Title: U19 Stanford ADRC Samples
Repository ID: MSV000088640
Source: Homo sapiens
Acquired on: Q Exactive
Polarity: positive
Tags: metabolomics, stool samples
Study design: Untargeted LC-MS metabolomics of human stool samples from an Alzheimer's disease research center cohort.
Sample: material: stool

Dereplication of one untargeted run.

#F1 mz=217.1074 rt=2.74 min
- 55.0548 | 0.09 C4H7+ loss of C6H10O5
- 81.0701 | 0.05 C6H9+ loss of C4H8O5
- 83.0493 | 0.16 C5H7O+ loss of C5H10O4
- 85.0649 | 0.05 C5H9O+ loss of C5H8O4
- 89.0598 | 0.13 C4H9O2+ loss of C6H8O3
- 95.0856 | 0.06 C7H11+ loss of C3H6O5
- 99.0441 | 0.07 C5H7O2+ loss of C5H10O3
- 101.0599 | 0.17 C5H9O2+ loss of C5H8O3
- 111.0443 | 0.57 C6H7O2+ loss of C4H10O3
- 111.0806 | 0.06 C7H11O+ loss of C3H6O4
- 112.0475 | 0.05
- 113.0599 | 0.06 C6H9O2+ loss of C4H8O3
- 119.0858 | 0.11 C9H11+ loss of CH6O5
- 123.0806 | 0.06 C8H11O+ loss of C2H6O4
- 129.0549 | 0.17 C6H9O3+ loss of C4H8O2
- 137.0965 | 0.20 C9H13O+ loss of CH4O4
- 147.0808 | 0.05
- 155.0705 | 1.00 C8H11O3+ loss of C2H6O2
- 155.1067 | 0.09 C9H15O2+ loss of CH2O3
- 156.0740 | 0.08
- 165.0914 | 0.12
- 173.0812 | 0.86 C8H13O4+ loss of C2H4O
- 174.0845 | 0.09
- 183.1020 | 0.23
- 199.0970 | 0.13 C10H15O4+ loss of H2O
- 200.1288 | 0.08
- 201.1126 | 0.23
- 217.1073 | 0.71 C10H17O5+ (precursor)
Interpretation: Composition C10H17O5+; not identified further.

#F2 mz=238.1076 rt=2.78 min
- 81.0701 | 0.02
- 87.0442 | 0.02
- 89.0598 | 0.03
- 95.0493 | 0.04 C6H7O+ loss of C6H9NO3
- 99.0442 | 0.06 C5H7O2+ loss of C7H9NO2
- 105.0700 | 0.02
- 107.0857 | 0.03
- 109.0650 | 0.06 C7H9O+ loss of C5H7NO3
- 111.0807 | 0.03
- 119.0857 | 0.02
- 121.1013 | 0.02
- 122.0602 | 0.04 C7H8NO+ loss of C5H8O3
- 123.0807 | 0.04 C8H11O+ loss of C4H5NO3
- 133.1014 | 0.03
- 135.0806 | 0.04
- 144.0812 | 0.05 C10H10N+ loss of C2H6O4
- 153.0912 | 0.12 C9H13O2+ loss of C3H3NO2
- 161.0963 | 0.03
- 163.0753 | 0.04 C10H11O2+ loss of C2H5NO2
- 164.0707 | 1.00 C9H10NO2+ loss of C3H6O2
- 165.0741 | 0.11
- 179.1069 | 0.06 C11H15O2+ loss of CHNO2
- 180.1019 | 0.02
- 181.0861 | 0.07 C10H13O3+ loss of C2H3NO
- 182.0816 | 0.04
- 221.1173 | 0.03
- 221.1538 | 0.02
- 238.1072 | 0.04 C12H16NO4+ (precursor)
Interpretation: C12H16NO4+; most likely C12H15NO4 as [M+H]+. No structure assigned.

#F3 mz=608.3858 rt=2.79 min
- 87.0442 | 0.13 C4H7O2+
- 89.0598 | 1.00 C4H9O2+
- 90.0632 | 0.05
- 131.0707 | 0.03
- 133.0863 | 0.57 C6H13O3+
- 134.0896 | 0.04
- 177.1125 | 0.11 C8H17O4+
Interpretation: Formula C26H54O14, ion [M+NH4]+. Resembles HO-PEG13-OH (OCCOCCOCCOCCOCCOCCOCCOCCOCCOCCOCCOCCOCCO) but not peak for peak; possibly an isomer.
